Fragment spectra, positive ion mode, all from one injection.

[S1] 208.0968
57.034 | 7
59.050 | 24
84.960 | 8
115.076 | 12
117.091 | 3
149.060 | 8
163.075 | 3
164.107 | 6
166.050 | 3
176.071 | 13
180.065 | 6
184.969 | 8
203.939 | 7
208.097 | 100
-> Ion C11H14NO3+, likely [M+H]+ of C11H13NO3; structure open. (p = 0.85). Retention 0.3 min.
Peaks: 208.097 C11H14NO3+ precursor; 180.065 C9H10NO3+ loss of C2H4; 176.071 C10H10NO2+ loss of CH4O; 166.050 C8H8NO3+ loss of C3H6; 164.107 C10H14NO+ loss of CO2; 163.075 C10H11O2+ loss of CH3NO; 149.060 C9H9O2+ loss of C2H5NO; 115.076 C6H11O2+ loss of C5H3NO; 59.050 C3H7O+; 57.034 C3H5O+
Ranked candidates for C11H13NO3 [M+H]+: 0.12 N-acetylphenylalanine, CC(=O)NC(Cc1ccccc1)C(=O)O; 0.88 none of these

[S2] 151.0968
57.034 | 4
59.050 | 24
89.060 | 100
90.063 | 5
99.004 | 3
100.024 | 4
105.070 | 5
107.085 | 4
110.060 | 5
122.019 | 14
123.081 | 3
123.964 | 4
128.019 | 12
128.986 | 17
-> Ion C6H15O4+, likely [M+H]+ of C6H14O4; structure open. (p = 0.97). Retention 0.4 min.
Peaks: 89.060 C4H9O2+ loss of C2H6O2; 59.050 C3H7O+ loss of C3H8O3
Ranked candidates for C6H14O4 [M+H]+: 0.46 Triethylene glycol, OCCOCCOCCO; 0.54 none of these

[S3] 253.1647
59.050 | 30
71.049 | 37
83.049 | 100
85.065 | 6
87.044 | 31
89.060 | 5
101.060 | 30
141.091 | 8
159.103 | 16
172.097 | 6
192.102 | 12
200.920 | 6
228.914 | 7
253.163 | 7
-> Ion C11H25O6+, likely [M+H]+ of C11H24O6; structure open. (p = 0.90). Retention 1.0 min.
Peaks: 253.163 C11H25O6+ precursor; 159.103 C8H15O3+ loss of C3H10O3; 141.091 C8H13O2+; 101.060 C5H9O2+; 89.060 C4H9O2+; 87.044 C4H7O2+; 85.065 C5H9O+; 83.049 C5H7O+; 71.049 C4H7O+; 59.050 C3H7O+
Ranked candidates for C11H24O6 [M+H]+: 0.15 CC(O)COCC(CO)(CO)COCC(C)O (in silico); 0.85 none of these

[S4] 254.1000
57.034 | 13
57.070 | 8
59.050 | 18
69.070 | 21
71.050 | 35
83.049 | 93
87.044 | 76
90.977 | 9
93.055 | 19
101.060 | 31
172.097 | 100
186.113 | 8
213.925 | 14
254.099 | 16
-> Ion C10H17NNaO5+, likely [M+Na]+ of C10H17NO5; structure open. This ion alone may not settle the call. (p = 0.91). Retention 1.7 min.
Peaks: 254.099 C10H17NNaO5+ precursor; 186.113 C9H16NO3+ loss of CHNaO2; 172.097 C8H14NO3+ loss of C2H3NaO2; 101.060 C5H9O2+; 93.055 C3H9O3+; 87.044 C4H7O2+; 83.049 C5H7O+; 71.050 C4H7O+; 69.070 C5H9+; 59.050 C3H7O+; 57.070 C4H9+; 57.034 C3H5O+

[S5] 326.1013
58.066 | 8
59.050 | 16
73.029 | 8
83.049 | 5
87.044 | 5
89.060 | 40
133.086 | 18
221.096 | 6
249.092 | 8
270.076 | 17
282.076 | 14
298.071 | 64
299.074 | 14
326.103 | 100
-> The ion is C18H16NO5+. May be an in-source fragment. (p = 0.91). Retention 2.1 min.
Peaks: 326.103 C18H16NO5+ precursor; 298.071 C16H12NO5+ loss of C2H4; 282.076 C16H12NO4+ loss of C2H4O; 270.076 C15H12NO4+ loss of C3H4O; 249.092 C17H13O2+ loss of CH3NO3; 221.096 C16H13O+; 87.044 C4H7O2+; 83.049 C5H7O+; 73.029 C3H5O2+; 59.050 C3H7O+; 58.066 C3H8N+

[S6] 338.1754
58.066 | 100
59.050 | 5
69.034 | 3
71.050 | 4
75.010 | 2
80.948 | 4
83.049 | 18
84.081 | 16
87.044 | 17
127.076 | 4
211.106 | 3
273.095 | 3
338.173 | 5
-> Tentative composition C21H24NO3+. (p = 0.83). Retention 2.2 min.
Peaks: 338.173 C21H24NO3+ precursor; 127.076 C7H11O2+; 87.044 C4H7O2+; 84.081 C5H10N+; 83.049 C5H7O+; 71.050 C4H7O+; 59.050 C3H7O+; 58.066 C3H8N+

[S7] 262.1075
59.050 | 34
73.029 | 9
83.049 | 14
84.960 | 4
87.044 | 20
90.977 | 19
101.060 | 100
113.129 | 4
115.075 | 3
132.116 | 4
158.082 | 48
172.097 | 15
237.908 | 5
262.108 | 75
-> The ion is C14H16NO4+. (p = 0.91). Retention 2.4 min.
Peaks: 262.108 C14H16NO4+ precursor; 158.082 C7H12NO3+; 101.060 C5H9O2+; 87.044 C4H7O2+; 83.049 C5H7O+; 73.029 C3H5O2+; 59.050 C3H7O+

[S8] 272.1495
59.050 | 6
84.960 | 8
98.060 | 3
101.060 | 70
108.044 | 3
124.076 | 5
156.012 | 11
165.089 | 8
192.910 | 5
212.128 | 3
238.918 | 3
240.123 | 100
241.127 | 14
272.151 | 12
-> Ion C13H22NO5+, likely [M+H]+ of C13H21NO5; structure open. (p = 0.93). Retention 2.4 min.
Peaks: 272.151 C13H22NO5+ precursor; 240.123 C12H18NO4+ loss of CH4O; 124.076 C7H10NO+; 101.060 C5H9O2+; 59.050 C3H7O+
Ranked candidates for C13H21NO5 [M+H]+: 0.10 C=CC(=O)N(CCCC(=O)OC)CCCC(=O)OC; 0.90 none of these

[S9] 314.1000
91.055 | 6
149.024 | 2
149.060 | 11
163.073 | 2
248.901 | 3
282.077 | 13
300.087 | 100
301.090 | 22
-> Ion C17H16NO5+, likely [M+H]+ of C17H15NO5; structure open. (p = 0.95). Retention 2.7 min.
Peaks: 300.087 C16H14NO5+ loss of CH2; 282.077 C16H12NO4+ loss of CH4O; 149.060 C9H9O2+; 91.055 C7H7+
Ranked candidates for C17H15NO5 [M+H]+: 0.22 methyl 4-[(3-oxo-4H-1,4-benzoxazin-6-yl)oxymethyl]benzoate, COC(=O)c1ccc(COc2ccc3c(c2)NC(=O)CO3)cc1; 0.78 none of these

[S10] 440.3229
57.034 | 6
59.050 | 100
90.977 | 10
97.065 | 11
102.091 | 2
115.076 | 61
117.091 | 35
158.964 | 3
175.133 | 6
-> Ion C21H46NO8+, likely [M+NH4]+ of C21H42O8; structure open. (p = 0.99). Retention 3.0 min.
Peaks: 175.133 C9H19O3+; 117.091 C6H13O2+; 115.076 C6H11O2+; 97.065 C6H9O+; 59.050 C3H7O+; 57.034 C3H5O+
Ranked candidates for C21H42O8 [M+NH4]+: 0.10 CC(O)COC(C)COC(C)COC(C)COC(C)COC(C)COCC1CO1 (in silico); 0.03 CC(=O)COC(C)COC(C)COC(C)COC(C)COC(C)COC(C)CO (in silico); 0.87 none of these

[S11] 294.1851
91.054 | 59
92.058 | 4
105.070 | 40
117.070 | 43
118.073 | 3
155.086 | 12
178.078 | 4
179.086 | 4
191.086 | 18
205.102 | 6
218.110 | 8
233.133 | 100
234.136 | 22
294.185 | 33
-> The ion is C20H24NO+. (p = 1.00). Retention 3.0 min.
Peaks: 294.185 C20H24NO+ precursor; 233.133 C18H17+ loss of C2H7NO; 205.102 C16H13+ loss of C4H11NO; 191.086 C15H11+; 155.086 C12H11+; 117.070 C9H9+; 105.070 C8H9+; 91.054 C7H7+

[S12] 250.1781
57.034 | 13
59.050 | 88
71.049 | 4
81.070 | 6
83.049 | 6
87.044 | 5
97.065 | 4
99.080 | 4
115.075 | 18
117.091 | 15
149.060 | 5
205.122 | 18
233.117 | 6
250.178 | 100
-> The ion is C13H25NNaO2+. This ion alone may not settle the call. (p = 0.98). Retention 3.1 min.
Peaks: 250.178 C13H25NNaO2+ precursor; 117.091 C6H13O2+; 115.075 C6H11O2+; 99.080 C6H11O+; 97.065 C6H9O+; 87.044 C4H7O2+; 83.049 C5H7O+; 81.070 C6H9+; 71.049 C4H7O+; 59.050 C3H7O+; 57.034 C3H5O+

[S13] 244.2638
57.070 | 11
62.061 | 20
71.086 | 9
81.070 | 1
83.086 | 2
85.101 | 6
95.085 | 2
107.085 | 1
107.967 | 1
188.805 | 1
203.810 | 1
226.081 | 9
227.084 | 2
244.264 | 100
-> Ion C15H34NO+, likely [M+H]+ of C15H33NO; structure open. (p = 0.95). Retention 3.4 min.
Peaks: 244.264 C15H34NO+ precursor; 95.085 C7H11+; 85.101 C6H13+; 83.086 C6H11+; 81.070 C6H9+; 71.086 C5H11+; 62.061 C2H8NO+; 57.070 C4H9+
Ranked candidates for C15H33NO [M+H]+: 0.15 2-(tridecan-2-ylamino)ethanol, CCCCCCCCCCCC(C)NCCO; 0.85 none of these

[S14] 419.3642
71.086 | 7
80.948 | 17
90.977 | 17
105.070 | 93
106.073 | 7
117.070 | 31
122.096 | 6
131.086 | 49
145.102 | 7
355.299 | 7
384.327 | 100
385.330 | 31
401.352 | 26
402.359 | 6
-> The ion is C26H47N2O2+. (p = 0.99). Retention 3.6 min.
Peaks: 401.352 C26H45N2O+ loss of H2O; 384.327 C26H42NO+ loss of H2O + NH3; 355.299 C25H39O+ loss of CH8N2O; 145.102 C11H13+; 131.086 C10H11+; 122.096 C8H12N+; 117.070 C9H9+; 105.070 C8H9+; 71.086 C5H11+

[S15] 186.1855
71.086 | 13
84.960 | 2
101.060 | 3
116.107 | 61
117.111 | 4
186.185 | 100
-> Ion C11H24NO+, likely [M+H]+ of C11H23NO; structure open. (p = 0.97). Retention 3.7 min.
Peaks: 186.185 C11H24NO+ precursor; 116.107 C6H14NO+ loss of C5H10; 71.086 C5H11+
Ranked candidates for C11H23NO [M+H]+: 0.12 CCC(C)CNC(=O)C(C)C(C)C (in silico); 0.08 N-[(2S)-2-methylbutyl]hexanamide, CCCCCC(=O)NCC(C)CC; 0.08 3-methyl-N-(2-methylbutyl)pentanamide, CCC(C)CNC(=O)CC(C)CC; 0.07 N-pentylhexanamide, CCCCCNC(=O)CCCCC; 0.65 none of these

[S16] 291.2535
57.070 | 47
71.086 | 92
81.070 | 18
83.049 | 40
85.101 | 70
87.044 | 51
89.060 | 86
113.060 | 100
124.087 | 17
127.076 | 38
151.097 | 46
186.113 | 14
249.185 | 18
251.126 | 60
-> Ion C16H35O4+, likely [M+H]+ of C16H34O4; structure open. Class: Organooxygen compounds. (p = 0.94). Retention 3.9 min.
Peaks: 151.097 C6H15O4+; 127.076 C7H11O2+; 113.060 C6H9O2+; 87.044 C4H7O2+; 85.101 C6H13+; 83.049 C5H7O+; 81.070 C6H9+; 71.086 C5H11+; 57.070 C4H9+
Ranked candidates for C16H34O4 [M+H]+: 0.44 2-[2-(2-decoxyethoxy)ethoxy]ethanol, CCCCCCCCCCOCCOCCOCCO; 0.56 none of these

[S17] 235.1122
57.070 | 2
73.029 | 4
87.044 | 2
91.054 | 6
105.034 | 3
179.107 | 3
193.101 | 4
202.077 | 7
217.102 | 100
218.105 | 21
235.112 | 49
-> The ion is C17H15O+. (p = 1.00). Retention 3.9 min.
Peaks: 235.112 C17H15O+ precursor; 217.102 C17H13+ loss of H2O; 193.101 C15H13+ loss of C2H2O; 91.054 C7H7+

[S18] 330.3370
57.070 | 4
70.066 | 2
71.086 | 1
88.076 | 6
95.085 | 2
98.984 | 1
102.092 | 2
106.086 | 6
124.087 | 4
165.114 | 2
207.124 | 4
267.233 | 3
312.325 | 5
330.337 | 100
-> The ion is C20H44NO2+. (p = 0.96). Retention 4.1 min.
Peaks: 330.337 C20H44NO2+ precursor; 312.325 C20H42NO+ loss of H2O; 95.085 C7H11+; 71.086 C5H11+; 57.070 C4H9+

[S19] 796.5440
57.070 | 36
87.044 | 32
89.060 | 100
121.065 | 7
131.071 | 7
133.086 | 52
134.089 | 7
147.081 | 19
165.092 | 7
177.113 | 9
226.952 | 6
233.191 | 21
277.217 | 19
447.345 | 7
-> Ion C40H78NO14+, likely [M+NH4]+ of C40H74O14; structure open. (p = 0.95). Retention 4.2 min.
Peaks: 277.217 C18H29O2+; 233.191 C16H25O+; 177.113 C8H17O4+; 165.092 C10H13O2+; 147.081 C10H11O+; 133.086 C6H13O3+; 131.071 C6H11O3+; 121.065 C8H9O+; 89.060 C4H9O2+; 87.044 C4H7O2+; 57.070 C4H9+
Ranked candidates for C40H74O14 [M+NH4]+: 0.48 Triton X-100.13, CC(C)(C)CC(C)(C)c1ccc(OCCOCCOCCOCCOCCOCCOCCOCCOCCOCCOCCOCCOCCO)cc1; 0.15 CCCCCCCCc1ccc(OCCOCCOCCOCCOCCOCCOCCOCCOCCOCCOCCOCCOCCO)cc1; 0.37 none of these

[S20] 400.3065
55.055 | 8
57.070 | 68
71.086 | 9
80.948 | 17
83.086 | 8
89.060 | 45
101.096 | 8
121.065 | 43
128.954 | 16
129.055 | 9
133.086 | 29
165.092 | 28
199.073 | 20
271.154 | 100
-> Ion C22H42NO5+, likely [M+NH4]+ of C22H38O5; structure open. Class: Benzene and substituted derivatives. (p = 0.99). Retention 4.2 min.
Peaks: 271.154 C14H23O5+; 165.092 C10H13O2+; 129.055 C6H9O3+; 121.065 C8H9O+; 101.096 C6H13O+; 83.086 C6H11+; 71.086 C5H11+; 57.070 C4H9+; 55.055 C4H7+
Ranked candidates for C22H38O5 [M+NH4]+: 0.47 Triton X-45(n=4), CC(C)(C)CC(C)(C)c1ccc(OCCOCCOCCOCCO)cc1; 0.53 none of these

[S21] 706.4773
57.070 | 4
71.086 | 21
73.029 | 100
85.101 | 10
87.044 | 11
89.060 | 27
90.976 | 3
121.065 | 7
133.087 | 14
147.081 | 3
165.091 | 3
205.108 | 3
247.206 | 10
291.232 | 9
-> Ion C36H68NO12+, likely [M+NH4]+ of C36H64O12; structure open. (p = 0.93). Retention 4.7 min.
Peaks: 291.232 C19H31O2+; 247.206 C17H27O+; 133.087 C6H13O3+; 121.065 C8H9O+; 89.060 C4H9O2+; 87.044 C4H7O2+; 85.101 C6H13+; 73.029 C3H5O2+; 71.086 C5H11+; 57.070 C4H9+
Ranked candidates for C36H64O12 [M+NH4]+: 0.15 CCCCCCCCCc1ccc(OCCOCCOCCOCCOCCOCCOCCOCCOCCOCCOC=O)cc1 (in silico); 0.08 CCCCCCCCCc1ccc(OCCOCCOCCOCCOCCOCCOCCOCCOCCOCC(=O)OC)cc1; 0.07 CCCCCCCCCc1ccc(OCCOCCOCCOCCOCCOCCOCCOCCOCCOCCC(=O)O)cc1; 0.70 none of these

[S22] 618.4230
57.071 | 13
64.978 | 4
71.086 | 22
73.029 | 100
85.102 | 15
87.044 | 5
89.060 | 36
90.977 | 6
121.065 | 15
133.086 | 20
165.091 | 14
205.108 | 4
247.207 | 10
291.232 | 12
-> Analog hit: Nonoxynol-9 | CCCCCCCCCc1ccc(OCCOCCOCCOCCOCCOCCOCCOCCOCCO)cc1 | [M+NH4]+ | delta -16.0313 | -CH4. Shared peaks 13, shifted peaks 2. Formula C32H56O10, [M+NH4]+. The formula is firmer than the structure. Retention 4.7 min.
Peaks: 291.232 C19H31O2+; 247.207 C17H27O+; 205.108 C9H17O5+; 165.091 C10H13O2+; 133.086 C6H13O3+; 121.065 C8H9O+; 89.060 C4H9O2+; 87.044 C4H7O2+; 85.102 C6H13+; 73.029 C3H5O2+; 71.086 C5H11+; 57.071 C4H9+

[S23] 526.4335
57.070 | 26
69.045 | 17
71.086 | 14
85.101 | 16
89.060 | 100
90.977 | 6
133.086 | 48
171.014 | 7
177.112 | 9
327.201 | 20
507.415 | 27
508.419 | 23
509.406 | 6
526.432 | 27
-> The ion is C27H60NO8+. Class: Organooxygen compounds. (p = 1.00). Retention 4.8 min.
Peaks: 526.432 C27H60NO8+ precursor; 509.406 C27H57O8+ loss of NH3; 508.419 C27H58NO7+ loss of H2O; 327.201 C14H31O8+; 171.014 C3H7O8+; 85.101 C6H13+; 71.086 C5H11+; 57.070 C4H9+

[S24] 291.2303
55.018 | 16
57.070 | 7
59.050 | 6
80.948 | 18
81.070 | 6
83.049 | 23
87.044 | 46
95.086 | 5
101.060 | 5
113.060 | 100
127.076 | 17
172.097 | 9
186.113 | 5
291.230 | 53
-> The ion is C17H32NaO2+. This ion alone may not settle the call. (p = 0.94). Retention 4.9 min.
Peaks: 291.230 C17H32NaO2+ precursor; 127.076 C7H11O2+; 113.060 C6H9O2+; 101.060 C5H9O2+; 95.086 C7H11+; 87.044 C4H7O2+; 83.049 C5H7O+; 81.070 C6H9+; 59.050 C3H7O+; 57.070 C4H9+; 55.018 C3H3O+

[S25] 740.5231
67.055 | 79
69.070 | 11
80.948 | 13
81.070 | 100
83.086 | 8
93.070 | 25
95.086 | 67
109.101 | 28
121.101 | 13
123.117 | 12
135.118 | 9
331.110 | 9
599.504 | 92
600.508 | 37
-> Lipid: PE 36:4 (C41H74NO8P, [M+H]+). Retention 5.1 min.
Peaks: 599.504 C39H67O4+; 331.110 C18H20O4P+; 135.118 C10H15+; 123.117 C9H15+; 121.101 C9H13+; 109.101 C8H13+; 95.086 C7H11+; 93.070 C7H9+; 83.086 C6H11+; 81.070 C6H9+; 69.070 C5H9+; 67.055 C5H7+

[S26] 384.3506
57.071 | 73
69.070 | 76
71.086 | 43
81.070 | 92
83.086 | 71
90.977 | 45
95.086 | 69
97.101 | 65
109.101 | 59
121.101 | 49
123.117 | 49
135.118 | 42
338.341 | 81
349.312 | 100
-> The ion is C23H46NO3+. (p = 0.99). Retention 5.2 min.
Peaks: 349.312 C23H41O2+ loss of H2O + NH3; 338.341 C22H44NO+ loss of CH2O2; 135.118 C10H15+; 123.117 C9H15+; 121.101 C9H13+; 109.101 C8H13+; 97.101 C7H13+; 95.086 C7H11+; 83.086 C6H11+; 81.070 C6H9+; 71.086 C5H11+; 69.070 C5H9+; 57.071 C4H9+

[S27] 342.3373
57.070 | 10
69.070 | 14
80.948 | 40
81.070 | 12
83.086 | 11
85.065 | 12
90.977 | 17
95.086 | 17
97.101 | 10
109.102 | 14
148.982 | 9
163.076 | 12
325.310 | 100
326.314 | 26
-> The ion is C21H44NO2+. (p = 0.99). Retention 5.3 min.
Peaks: 325.310 C21H41O2+ loss of NH3; 109.102 C8H13+; 97.101 C7H13+; 95.086 C7H11+; 85.065 C5H9O+; 83.086 C6H11+; 81.070 C6H9+; 69.070 C5H9+; 57.070 C4H9+

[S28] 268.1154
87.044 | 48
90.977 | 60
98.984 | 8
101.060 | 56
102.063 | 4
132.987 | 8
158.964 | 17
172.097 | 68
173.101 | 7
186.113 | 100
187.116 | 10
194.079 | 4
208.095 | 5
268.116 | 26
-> No annotation. Retention 7.6 min.

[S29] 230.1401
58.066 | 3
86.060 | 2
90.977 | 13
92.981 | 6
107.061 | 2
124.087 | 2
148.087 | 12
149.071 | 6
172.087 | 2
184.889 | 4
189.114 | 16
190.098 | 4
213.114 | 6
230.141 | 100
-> The ion is C12H16N5+. Class: Diazines. (p = 0.94). Retention 7.7 min.
Peaks: 230.141 C12H16N5+ precursor; 213.114 C12H13N4+ loss of NH3; 189.114 C10H13N4+ loss of C2H3N; 172.087 C10H10N3+ loss of C2H6N2; 148.087 C8H10N3+ loss of C4H6N2; 124.087 C6H10N3+; 107.061 C6H7N2+; 58.066 C3H8N+

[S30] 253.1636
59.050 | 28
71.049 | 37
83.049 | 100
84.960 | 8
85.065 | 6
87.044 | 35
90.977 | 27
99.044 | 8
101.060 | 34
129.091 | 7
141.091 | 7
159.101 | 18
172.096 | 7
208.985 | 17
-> Ion C11H25O6+, likely [M+H]+ of C11H24O6; structure open. (p = 0.91). Retention 7.9 min.
Peaks: 159.101 C8H15O3+ loss of C3H10O3; 141.091 C8H13O2+; 129.091 C7H13O2+; 101.060 C5H9O2+; 99.044 C5H7O2+; 87.044 C4H7O2+; 85.065 C5H9O+; 83.049 C5H7O+; 71.049 C4H7O+; 59.050 C3H7O+
Ranked candidates for C11H24O6 [M+H]+: 0.15 CC(O)COCC(CO)(CO)COCC(C)O (in silico); 0.85 none of these

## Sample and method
Organism: Homo sapiens
MS platform: Q Exactive
Extract: ethanol-water (9:1)
Method: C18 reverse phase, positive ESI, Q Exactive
Run type: standard
